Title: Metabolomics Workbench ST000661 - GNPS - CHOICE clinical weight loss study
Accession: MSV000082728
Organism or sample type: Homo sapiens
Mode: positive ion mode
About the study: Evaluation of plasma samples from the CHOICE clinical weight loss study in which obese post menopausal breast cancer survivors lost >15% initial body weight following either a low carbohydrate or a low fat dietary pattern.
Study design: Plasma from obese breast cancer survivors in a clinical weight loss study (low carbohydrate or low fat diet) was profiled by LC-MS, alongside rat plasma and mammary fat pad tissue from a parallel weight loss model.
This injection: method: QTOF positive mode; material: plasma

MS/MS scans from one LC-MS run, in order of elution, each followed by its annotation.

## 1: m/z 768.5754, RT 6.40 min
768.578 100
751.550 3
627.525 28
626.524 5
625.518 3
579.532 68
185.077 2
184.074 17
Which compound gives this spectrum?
Level 4: C40H83NO10P+.
Assigned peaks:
- m/z 184.074 C5H15NO4P+
- m/z 625.518 C34H74O7P+
- m/z 751.550 C40H80O10P+ loss of NH3
- m/z 768.578 precursor

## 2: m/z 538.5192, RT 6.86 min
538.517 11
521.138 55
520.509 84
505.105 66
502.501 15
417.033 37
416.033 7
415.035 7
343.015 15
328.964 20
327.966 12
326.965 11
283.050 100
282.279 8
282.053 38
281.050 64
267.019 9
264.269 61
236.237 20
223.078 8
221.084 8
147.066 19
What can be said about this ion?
Cer 34:1;O2, C34H67NO3, [M+H]+; ceramide by its class-specific fragments. Only the total of carbons and double bonds is known.
Assigned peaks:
- m/z 236.237 C16H30N+
- m/z 264.269 C18H34N+
- m/z 282.279 C18H36NO+
- m/z 520.509 C34H66NO2+ loss of H2O
- m/z 538.517 precursor

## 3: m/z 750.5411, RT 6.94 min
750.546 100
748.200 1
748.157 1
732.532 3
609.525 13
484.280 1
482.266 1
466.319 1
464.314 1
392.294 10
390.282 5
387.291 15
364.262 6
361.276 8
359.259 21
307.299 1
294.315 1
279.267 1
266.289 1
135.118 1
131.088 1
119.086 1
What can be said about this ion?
Lipid PE O-38:6 (C43H76NO7P, [M+H]+); chains and positions are not fixed. Estimated probability 0.98.
Assigned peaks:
- m/z 359.259 C23H35O3+
- m/z 361.276 C23H37O3+
- m/z 364.262 C18H39NO4P+
- m/z 387.291 C25H39O3+
- m/z 482.266 C25H41NO6P+
- m/z 609.525 C41H69O3+
- m/z 732.532 C43H75NO6P+ loss of H2O
- m/z 750.546 precursor

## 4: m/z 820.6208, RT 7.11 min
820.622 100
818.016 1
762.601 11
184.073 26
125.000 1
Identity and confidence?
C48H87NO7P+; most likely C48H86NO7P as [M+H]+. No structure assigned. Estimated probability 0.94.
Assigned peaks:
- m/z 184.073 C5H15NO4P+
- m/z 820.622 precursor

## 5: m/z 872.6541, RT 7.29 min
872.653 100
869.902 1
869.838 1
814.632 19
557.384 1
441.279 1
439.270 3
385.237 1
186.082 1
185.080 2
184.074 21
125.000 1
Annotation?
ether phosphatidylcholine; PC O-44:8; C52H90NO7P; [M+H]+. Sum composition; the individual chains are not resolved.
Assigned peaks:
- m/z 184.074 C5H15NO4P+
- m/z 872.653 precursor

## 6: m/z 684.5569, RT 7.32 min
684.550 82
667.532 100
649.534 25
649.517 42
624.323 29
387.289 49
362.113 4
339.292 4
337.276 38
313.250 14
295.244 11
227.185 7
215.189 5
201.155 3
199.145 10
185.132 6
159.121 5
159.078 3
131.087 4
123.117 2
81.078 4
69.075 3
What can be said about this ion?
Precursor ion composition C43H74NO5+; no structure assigned.
Assigned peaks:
- m/z 185.132 C14H17+
- m/z 337.276 C24H35N+•
- m/z 387.289 C25H39O3+
- m/z 649.517 C43H69O4+ loss of H2O + NH3
- m/z 667.532 C43H71O5+ loss of NH3
- m/z 684.550 precursor

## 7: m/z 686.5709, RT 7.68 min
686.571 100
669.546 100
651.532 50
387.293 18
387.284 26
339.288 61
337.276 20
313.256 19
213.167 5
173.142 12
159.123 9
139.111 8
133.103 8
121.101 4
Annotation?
C43H76NO5+; most likely C43H72O5 as [M+NH4]+. No structure assigned. Class: Glycerolipids. Estimated probability 0.97.
Assigned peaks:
- m/z 139.111 C9H15O+
- m/z 337.276 C24H35N+•
- m/z 339.288 C21H39O3+
- m/z 651.532 C43H71O4+ loss of H2O + NH3
- m/z 669.546 C43H73O5+ loss of NH3
- m/z 686.571 precursor

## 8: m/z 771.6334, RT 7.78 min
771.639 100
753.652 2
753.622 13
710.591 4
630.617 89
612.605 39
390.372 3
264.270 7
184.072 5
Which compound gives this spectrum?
Ion formula C44H88N2O6P+; adduct and structure open. Class: Organic phosphoric acids and derivatives. Estimated probability 0.99.
Assigned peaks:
- m/z 264.270 C18H34N+
- m/z 630.617 C42H80NO2+
- m/z 771.639 precursor

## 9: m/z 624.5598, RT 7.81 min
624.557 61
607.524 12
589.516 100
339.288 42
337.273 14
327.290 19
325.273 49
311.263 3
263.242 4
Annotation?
C38H74NO5+; most likely C38H70O5 as [M+NH4]+. No structure assigned. Class: Glycerolipids. Estimated probability 1.00.
Assigned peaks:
- m/z 325.273 C20H37O3+
- m/z 327.290 C20H39O3+
- m/z 337.273 C21H37O3+
- m/z 339.288 C21H39O3+
- m/z 589.516 C38H69O4+ loss of H2O + NH3
- m/z 624.557 precursor

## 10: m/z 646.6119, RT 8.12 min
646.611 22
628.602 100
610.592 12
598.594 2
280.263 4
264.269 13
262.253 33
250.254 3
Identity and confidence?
Ion formula C42H80NO3+; adduct and structure open. Class: Sphingolipids. Estimated probability 0.99.
Assigned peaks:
- m/z 262.253 C18H32N+
- m/z 264.269 C18H34N+
- m/z 280.263 C18H34NO+
- m/z 610.592 C42H76NO+ loss of 2 H2O
- m/z 628.602 C42H78NO2+ loss of H2O
- m/z 646.611 precursor

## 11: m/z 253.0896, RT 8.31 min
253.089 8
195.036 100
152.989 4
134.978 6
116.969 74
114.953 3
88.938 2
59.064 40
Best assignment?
Not annotated.

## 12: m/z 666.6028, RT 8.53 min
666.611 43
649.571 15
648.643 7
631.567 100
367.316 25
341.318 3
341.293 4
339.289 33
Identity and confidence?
C41H80NO5+; most likely C41H76O5 as [M+NH4]+. No structure assigned. Class: Glycerolipids. Estimated probability 0.99.
Assigned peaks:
- m/z 339.289 C21H39O3+
- m/z 631.567 C41H75O4+ loss of H2O + NH3
- m/z 666.611 precursor

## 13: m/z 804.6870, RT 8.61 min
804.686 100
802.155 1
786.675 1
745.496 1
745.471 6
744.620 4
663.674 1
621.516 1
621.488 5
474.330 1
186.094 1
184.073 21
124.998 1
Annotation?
Ion formula C46H95NO7P+; adduct and structure open. Class: Glycerophospholipids. Estimated probability 0.97.
Assigned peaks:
- m/z 184.073 C5H15NO4P+
- m/z 621.488 C34H70O7P+
- m/z 786.675 C46H93NO6P+ loss of H2O
- m/z 804.686 precursor

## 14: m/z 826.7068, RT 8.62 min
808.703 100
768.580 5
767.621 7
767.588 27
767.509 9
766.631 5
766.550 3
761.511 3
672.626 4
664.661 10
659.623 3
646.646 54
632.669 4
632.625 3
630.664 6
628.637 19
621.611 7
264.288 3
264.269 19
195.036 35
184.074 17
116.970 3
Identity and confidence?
C49H96NO8+; most likely C49H95NO8 as [M+H]+. No structure assigned. Estimated probability 0.92.
Assigned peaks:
- m/z 264.269 C18H34N+
- m/z 628.637 C43H82NO+
- m/z 664.661 C43H86NO3+
- m/z 808.703 C49H94NO7+ loss of H2O

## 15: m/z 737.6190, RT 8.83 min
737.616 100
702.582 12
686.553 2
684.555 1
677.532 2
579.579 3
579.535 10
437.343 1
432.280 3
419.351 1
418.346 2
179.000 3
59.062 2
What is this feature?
Ion formula C47H81N2O4+; adduct and structure open. Another ion of the same compound would help confirm this. Estimated probability 0.92.
Assigned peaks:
- m/z 418.346 C30H44N+
- m/z 437.343 C30H45O2+
- m/z 579.535 C37H71O4+
- m/z 702.582 C47H76NO3+ loss of H2O + NH3
- m/z 737.616 precursor

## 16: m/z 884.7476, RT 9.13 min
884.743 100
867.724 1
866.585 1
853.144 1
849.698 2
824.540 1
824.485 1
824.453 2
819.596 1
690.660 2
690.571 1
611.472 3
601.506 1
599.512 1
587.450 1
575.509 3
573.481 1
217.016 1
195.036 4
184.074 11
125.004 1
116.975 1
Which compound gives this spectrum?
ether phosphatidylcholine; PC O-44:2; C52H102NO7P; [M+H]+.
Assigned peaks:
- m/z 184.074 C5H15NO4P+
- m/z 867.724 C52H100O7P+ loss of NH3
- m/z 884.743 precursor

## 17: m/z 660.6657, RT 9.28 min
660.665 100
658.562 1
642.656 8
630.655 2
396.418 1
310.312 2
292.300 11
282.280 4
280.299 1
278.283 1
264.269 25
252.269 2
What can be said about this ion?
Cer 44:1;O2, C44H87NO3, [M+H-H2O]+; ceramide by its class-specific fragments.
Assigned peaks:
- m/z 252.269 C17H34N+
- m/z 264.269 C18H34N+
- m/z 280.299 C19H38N+
- m/z 282.280 C18H36NO+
- m/z 292.300 C20H38N+
- m/z 310.312 C20H40NO+
- m/z 396.418 C26H54NO+
- m/z 630.655 C43H84NO+ loss of CH2O
- m/z 642.656 C44H84NO+ loss of H2O
- m/z 660.665 precursor

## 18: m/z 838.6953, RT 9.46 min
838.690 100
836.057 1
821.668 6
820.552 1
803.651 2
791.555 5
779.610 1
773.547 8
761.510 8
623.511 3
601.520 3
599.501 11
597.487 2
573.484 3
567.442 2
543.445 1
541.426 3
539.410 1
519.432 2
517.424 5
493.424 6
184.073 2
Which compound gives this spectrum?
Ion formula C53H92NO6+; adduct and structure open. Class: Glycerolipids. Estimated probability 0.96.
Assigned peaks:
- m/z 184.073 C9H12O4+•
- m/z 493.424 C31H57O4+
- m/z 517.424 C33H57O4+
- m/z 539.410 C35H55O4+
- m/z 541.426 C35H57O4+
- m/z 567.442 C37H59O4+
- m/z 597.487 C39H65O4+
- m/z 599.501 C39H67O4+
- m/z 601.520 C39H69O4+
- m/z 623.511 C37H69NO6+•
- m/z 821.668 C53H89O6+ loss of NH3
- m/z 838.690 precursor

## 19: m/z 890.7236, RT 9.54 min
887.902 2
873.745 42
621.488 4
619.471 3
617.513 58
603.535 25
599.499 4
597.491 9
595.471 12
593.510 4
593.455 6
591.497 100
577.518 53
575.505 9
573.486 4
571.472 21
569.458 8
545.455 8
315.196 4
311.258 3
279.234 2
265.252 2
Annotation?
Ion formula probably C57H96NO6+.
Assigned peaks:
- m/z 315.196 C20H27O3+
- m/z 545.455 C35H61O4+
- m/z 569.458 C37H61O4+
- m/z 571.472 C37H63O4+
- m/z 575.505 C37H67O4+
- m/z 577.518 C37H69O4+
- m/z 591.497 C37H67O5+
- m/z 593.455 C39H61O4+
- m/z 595.471 C39H63O4+
- m/z 603.535 C39H71O4+
- m/z 617.513 C39H69O5+

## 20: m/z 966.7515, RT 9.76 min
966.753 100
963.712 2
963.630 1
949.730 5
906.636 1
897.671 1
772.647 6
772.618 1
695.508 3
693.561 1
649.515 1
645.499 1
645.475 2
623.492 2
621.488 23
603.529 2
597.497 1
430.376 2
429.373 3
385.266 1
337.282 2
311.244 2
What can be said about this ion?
Ion formula C63H100NO6+; adduct and structure open. Class: Glycerolipids. Estimated probability 0.91.
Assigned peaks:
- m/z 429.373 C29H49O2+
- m/z 621.488 C41H65O4+
- m/z 693.561 C49H73O2+
- m/z 772.647 C48H86NO6+
- m/z 949.730 C63H97O6+ loss of NH3
- m/z 966.753 precursor

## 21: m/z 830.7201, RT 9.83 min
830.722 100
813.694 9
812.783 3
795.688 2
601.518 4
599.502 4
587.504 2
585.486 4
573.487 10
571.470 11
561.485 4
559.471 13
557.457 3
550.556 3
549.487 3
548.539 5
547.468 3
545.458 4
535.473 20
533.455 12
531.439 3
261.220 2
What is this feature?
Ion formula C52H96NO6+; adduct and structure open. Estimated probability 0.99.
Assigned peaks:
- m/z 261.220 C18H29O+
- m/z 531.439 C34H59O4+
- m/z 533.455 C34H61O4+
- m/z 535.473 C34H63O4+
- m/z 545.458 C35H61O4+
- m/z 548.539 C36H70NO2+
- m/z 549.487 C35H65O4+
- m/z 550.556 C36H72NO2+
- m/z 557.457 C36H61O4+
- m/z 559.471 C36H63O4+
- m/z 571.470 C37H63O4+
- m/z 573.487 C37H65O4+
- m/z 585.486 C38H65O4+
- m/z 587.504 C38H67O4+
- m/z 599.502 C39H67O4+
- m/z 601.518 C39H69O4+
- m/z 795.688 C52H91O5+ loss of H2O + NH3
- m/z 813.694 C52H93O6+ loss of NH3
- m/z 830.722 precursor

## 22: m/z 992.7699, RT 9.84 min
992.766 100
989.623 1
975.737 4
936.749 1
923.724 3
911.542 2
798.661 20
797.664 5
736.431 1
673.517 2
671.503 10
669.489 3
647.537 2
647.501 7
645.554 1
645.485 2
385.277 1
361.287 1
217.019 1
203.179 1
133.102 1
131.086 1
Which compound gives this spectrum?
Ion formula C65H102NO6+; adduct and structure open. Class: Glycerolipids. Estimated probability 0.92.
Assigned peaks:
- m/z 131.086 C10H11+
- m/z 133.102 C10H13+
- m/z 645.485 C43H65O4+
- m/z 647.501 C43H67O4+
- m/z 647.537 C44H71O3+
- m/z 669.489 C45H65O4+
- m/z 671.503 C45H67O4+
- m/z 673.517 C45H69O4+
- m/z 797.664 C51H89O6+
- m/z 798.661 C50H88NO6+
- m/z 936.749 C62H98NO5+ loss of C3H4O
- m/z 992.766 precursor

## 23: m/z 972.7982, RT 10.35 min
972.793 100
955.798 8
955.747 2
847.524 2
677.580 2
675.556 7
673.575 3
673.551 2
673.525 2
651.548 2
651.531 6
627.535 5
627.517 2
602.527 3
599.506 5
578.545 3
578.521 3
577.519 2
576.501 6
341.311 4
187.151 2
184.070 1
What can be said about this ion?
Ion formula C61H107NNaO6+; adduct and structure open. Another ion of the same compound would help confirm this. Estimated probability 0.97.
Assigned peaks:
- m/z 576.501 C36H66NO4+
- m/z 578.545 C41H70O+•
- m/z 599.506 C39H67O4+
- m/z 627.517 C38H70NNaO4+•
- m/z 651.531 C41H72NaO4+
- m/z 651.548 C45H72NaO+
- m/z 673.551 C44H74NaO3+
- m/z 955.798 C61H106NNaO5+•
- m/z 972.793 precursor

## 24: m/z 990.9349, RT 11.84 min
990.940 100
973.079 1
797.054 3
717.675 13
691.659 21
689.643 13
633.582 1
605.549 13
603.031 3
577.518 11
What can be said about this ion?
Ion formula probably C63H124NO6+.
Assigned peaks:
- m/z 577.518 C37H69O4+
- m/z 605.549 C39H73O4+
- m/z 689.643 C45H85O4+
- m/z 691.659 C45H87O4+
- m/z 717.675 C47H89O4+
- m/z 990.940 precursor
